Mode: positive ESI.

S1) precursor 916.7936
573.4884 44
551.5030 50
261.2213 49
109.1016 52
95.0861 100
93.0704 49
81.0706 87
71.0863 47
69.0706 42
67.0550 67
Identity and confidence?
The ion is C57H106NO7+. RT 12.4 min.
Peak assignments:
  573.4884: C37H65O4+
  551.5030: C35H67O4+
  261.2213: C18H29O+
  109.1016: C8H13+
  95.0861: C7H11+
  93.0704: C7H9+
  81.0706: C6H9+
  71.0863: C5H11+
  69.0706: C5H9+
  67.0550: C5H7+

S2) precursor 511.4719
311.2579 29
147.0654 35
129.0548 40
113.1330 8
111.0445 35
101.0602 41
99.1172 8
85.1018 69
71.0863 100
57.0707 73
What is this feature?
The ion is C32H63O4+. RT 12.7 min.
Peak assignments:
  311.2579: C19H35O3+
  147.0654: C6H11O4+
  129.0548: C6H9O3+
  113.1330: C8H17+
  111.0445: C6H7O2+
  101.0602: C5H9O2+
  99.1172: C7H15+
  85.1018: C6H13+
  71.0863: C5H11+
  57.0707: C4H9+

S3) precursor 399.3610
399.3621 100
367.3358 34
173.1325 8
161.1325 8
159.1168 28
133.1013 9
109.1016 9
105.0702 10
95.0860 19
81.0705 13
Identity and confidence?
The ion is C28H47O+. RT 12.1 min.
Peak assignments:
  399.3621: C28H47O+ (precursor)
  367.3358: C27H43+ (CH4O lost)
  173.1325: C13H17+
  161.1325: C12H17+
  159.1168: C12H15+
  133.1013: C10H13+
  109.1016: C8H13+
  105.0702: C8H9+
  95.0860: C7H11+
  81.0705: C6H9+

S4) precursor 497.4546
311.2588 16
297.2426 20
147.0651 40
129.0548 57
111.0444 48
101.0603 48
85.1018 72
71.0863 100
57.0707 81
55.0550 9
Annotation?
The ion is C31H61O4+. Class: Fatty Acyls. RT 12.6 min.
Peak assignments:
  311.2588: C19H35O3+
  297.2426: C18H33O3+
  147.0651: C6H11O4+
  129.0548: C6H9O3+
  111.0444: C6H7O2+
  101.0603: C5H9O2+
  85.1018: C6H13+
  71.0863: C5H11+
  57.0707: C4H9+
  55.0550: C4H7+

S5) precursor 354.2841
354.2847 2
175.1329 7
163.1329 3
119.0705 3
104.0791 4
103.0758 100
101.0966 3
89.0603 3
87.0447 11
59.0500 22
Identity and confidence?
Ion C17H40NO6+, likely [M+NH4]+ of C17H36O6; structure open. RT 13.0 min.
Peak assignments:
  354.2847: C17H40NO6+ (precursor)
  175.1329: C9H19O3+
  103.0758: C5H11O2+
  87.0447: C4H7O2+
  59.0500: C3H7O+
Ranked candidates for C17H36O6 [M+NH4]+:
  CCCCOCCOCCOCOCCOCCOCCCC 0.42
  other 0.58

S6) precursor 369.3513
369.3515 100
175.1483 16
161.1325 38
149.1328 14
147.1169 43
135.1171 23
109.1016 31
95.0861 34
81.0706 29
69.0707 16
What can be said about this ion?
The ion is C27H45+. RT 12.9 min.
Peak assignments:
  369.3515: C27H45+ (precursor)
  175.1483: C13H19+
  161.1325: C12H17+
  149.1328: C11H17+
  147.1169: C11H15+
  135.1171: C10H15+
  109.1016: C8H13+
  95.0861: C7H11+
  81.0706: C6H9+
  69.0707: C5H9+

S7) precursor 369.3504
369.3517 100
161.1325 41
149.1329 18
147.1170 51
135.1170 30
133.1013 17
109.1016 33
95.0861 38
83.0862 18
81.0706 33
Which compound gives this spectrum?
The ion is C27H45+. May be an in-source fragment. RT 12.5 min.
Peak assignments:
  369.3517: C27H45+ (precursor)
  161.1325: C12H17+
  149.1329: C11H17+
  147.1170: C11H15+
  135.1170: C10H15+
  133.1013: C10H13+
  109.1016: C8H13+
  95.0861: C7H11+
  83.0862: C6H11+
  81.0706: C6H9+

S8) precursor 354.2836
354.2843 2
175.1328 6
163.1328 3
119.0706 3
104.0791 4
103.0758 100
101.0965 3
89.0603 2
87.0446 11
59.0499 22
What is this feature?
Ion C17H40NO6+, likely [M+NH4]+ of C17H36O6; structure open. RT 12.6 min.
Peak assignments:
  354.2843: C17H40NO6+ (precursor)
  175.1328: C9H19O3+
  103.0758: C5H11O2+
  87.0446: C4H7O2+
  59.0499: C3H7O+
Ranked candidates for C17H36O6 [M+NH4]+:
  CCCCOCCOCCOCOCCOCCOCCCC 0.42
  other 0.58

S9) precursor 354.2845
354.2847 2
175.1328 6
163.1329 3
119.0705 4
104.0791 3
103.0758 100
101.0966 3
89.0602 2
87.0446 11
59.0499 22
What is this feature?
Ion C17H40NO6+, likely [M+NH4]+ of C17H36O6; structure open. Class: Organooxygen compounds. RT 12.8 min.
Peak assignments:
  354.2847: C17H40NO6+ (precursor)
  175.1328: C9H19O3+
  103.0758: C5H11O2+
  87.0446: C4H7O2+
  59.0499: C3H7O+
Ranked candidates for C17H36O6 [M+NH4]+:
  CCCCOCCOCCOCOCCOCCOCCCC 0.42
  other 0.58

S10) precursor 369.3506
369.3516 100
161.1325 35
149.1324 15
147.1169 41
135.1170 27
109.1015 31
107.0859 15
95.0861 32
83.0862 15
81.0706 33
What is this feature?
The ion is C27H45+. Class: Steroids and steroid derivatives. May be an in-source fragment. RT 12.3 min.
Peak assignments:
  369.3516: C27H45+ (precursor)
  161.1325: C12H17+
  149.1324: C11H17+
  147.1169: C11H15+
  135.1170: C10H15+
  109.1015: C8H13+
  107.0859: C8H11+
  95.0861: C7H11+
  83.0862: C6H11+
  81.0706: C6H9+

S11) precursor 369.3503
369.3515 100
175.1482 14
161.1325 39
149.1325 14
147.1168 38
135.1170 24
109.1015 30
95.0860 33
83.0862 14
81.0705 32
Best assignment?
The ion is C27H45+. Class: Steroids and steroid derivatives. RT 12.2 min.
Peak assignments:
  369.3515: C27H45+ (precursor)
  175.1482: C13H19+
  161.1325: C12H17+
  149.1325: C11H17+
  147.1168: C11H15+
  135.1170: C10H15+
  109.1015: C8H13+
  95.0860: C7H11+
  83.0862: C6H11+
  81.0705: C6H9+

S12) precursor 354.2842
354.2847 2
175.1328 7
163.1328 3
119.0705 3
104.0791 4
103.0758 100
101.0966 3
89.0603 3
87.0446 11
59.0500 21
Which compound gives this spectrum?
Ion C17H40NO6+, likely [M+NH4]+ of C17H36O6; structure open. RT 12.5 min.
Peak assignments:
  354.2847: C17H40NO6+ (precursor)
  175.1328: C9H19O3+
  103.0758: C5H11O2+
  87.0446: C4H7O2+
  59.0500: C3H7O+
Ranked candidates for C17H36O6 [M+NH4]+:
  CCCCOCCOCCOCOCCOCCOCCCC 0.42
  other 0.58

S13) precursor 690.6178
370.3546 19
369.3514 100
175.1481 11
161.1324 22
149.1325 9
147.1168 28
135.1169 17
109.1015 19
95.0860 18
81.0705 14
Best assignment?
CE 20:4, C47H76O2, [M+NH4]+; cholesteryl ester by its class-specific fragments. RT 13.0 min.
Peak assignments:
  369.3514: C27H45+
  175.1481: C13H19+
  161.1324: C12H17+
  149.1325: C11H17+
  147.1168: C11H15+
  135.1169: C10H15+
  109.1015: C8H13+
  95.0860: C7H11+
  81.0705: C6H9+

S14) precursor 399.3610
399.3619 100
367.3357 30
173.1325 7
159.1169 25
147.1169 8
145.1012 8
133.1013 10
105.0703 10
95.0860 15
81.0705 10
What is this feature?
The ion is C28H47O+. Class: Steroids and steroid derivatives. RT 12.4 min.
Peak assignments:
  399.3619: C28H47O+ (precursor)
  367.3357: C27H43+ (CH4O lost)
  173.1325: C13H17+
  159.1169: C12H15+
  147.1169: C11H15+
  145.1012: C11H13+
  133.1013: C10H13+
  105.0703: C8H9+
  95.0860: C7H11+
  81.0705: C6H9+

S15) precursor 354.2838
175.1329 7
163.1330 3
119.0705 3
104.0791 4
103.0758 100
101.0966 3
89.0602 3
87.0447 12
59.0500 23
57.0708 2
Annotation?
Ion C17H40NO6+, likely [M+NH4]+ of C17H36O6; structure open. Class: Organooxygen compounds. RT 12.2 min.
Peak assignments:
  175.1329: C9H19O3+
  103.0758: C5H11O2+
  87.0447: C4H7O2+
  59.0500: C3H7O+
Ranked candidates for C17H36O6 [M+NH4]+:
  CCCCOCCOCCOCOCCOCCOCCCC 0.42
  other 0.58

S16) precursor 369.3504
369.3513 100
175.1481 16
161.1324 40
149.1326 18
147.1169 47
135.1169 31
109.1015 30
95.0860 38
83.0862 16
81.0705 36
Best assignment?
The ion is C27H45+. Class: Steroids and steroid derivatives. May be an in-source fragment. RT 12.8 min.
Peak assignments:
  369.3513: C27H45+ (precursor)
  175.1481: C13H19+
  161.1324: C12H17+
  149.1326: C11H17+
  147.1169: C11H15+
  135.1169: C10H15+
  109.1015: C8H13+
  95.0860: C7H11+
  83.0862: C6H11+
  81.0705: C6H9+

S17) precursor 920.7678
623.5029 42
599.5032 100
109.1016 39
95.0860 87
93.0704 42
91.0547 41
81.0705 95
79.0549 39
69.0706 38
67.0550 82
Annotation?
[M+NH4]+ of TG 56:8, C59H98O6 (rule-based lipid annotation). RT 12.4 min.
Peak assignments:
  623.5029: C41H67O4+
  599.5032: C39H67O4+
  109.1016: C8H13+
  95.0860: C7H11+
  93.0704: C7H9+
  91.0547: C7H7+
  81.0705: C6H9+
  79.0549: C6H7+
  69.0706: C5H9+
  67.0550: C5H7+

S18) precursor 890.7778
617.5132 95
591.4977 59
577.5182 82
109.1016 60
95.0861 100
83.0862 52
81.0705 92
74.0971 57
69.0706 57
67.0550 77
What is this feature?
The ion is C55H104NO7+. RT 12.4 min.
Peak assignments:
  617.5132: C39H69O5+
  591.4977: C37H67O5+
  577.5182: C37H69O4+
  109.1016: C8H13+
  95.0861: C7H11+
  83.0862: C6H11+
  81.0705: C6H9+
  69.0706: C5H9+
  67.0550: C5H7+

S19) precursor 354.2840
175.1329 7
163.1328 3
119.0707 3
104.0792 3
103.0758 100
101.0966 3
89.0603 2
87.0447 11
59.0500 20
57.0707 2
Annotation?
Ion C17H40NO6+, likely [M+NH4]+ of C17H36O6; structure open. RT 12.3 min.
Peak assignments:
  175.1329: C9H19O3+
  103.0758: C5H11O2+
  87.0447: C4H7O2+
  59.0500: C3H7O+
Ranked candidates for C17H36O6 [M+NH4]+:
  CCCCOCCOCCOCOCCOCCOCCCC 0.42
  other 0.58

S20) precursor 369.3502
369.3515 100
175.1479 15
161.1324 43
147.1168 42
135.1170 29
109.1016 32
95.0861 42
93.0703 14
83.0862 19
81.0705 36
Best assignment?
The ion is C27H45+. May be an in-source fragment. RT 12.6 min.
Peak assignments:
  369.3515: C27H45+ (precursor)
  175.1479: C13H19+
  161.1324: C12H17+
  147.1168: C11H15+
  135.1170: C10H15+
  109.1016: C8H13+
  95.0861: C7H11+
  93.0703: C7H9+
  83.0862: C6H11+
  81.0705: C6H9+

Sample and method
Sample origin: Homo sapiens
Material: plasma
Extract: chloroform/methanol (2:1)
Data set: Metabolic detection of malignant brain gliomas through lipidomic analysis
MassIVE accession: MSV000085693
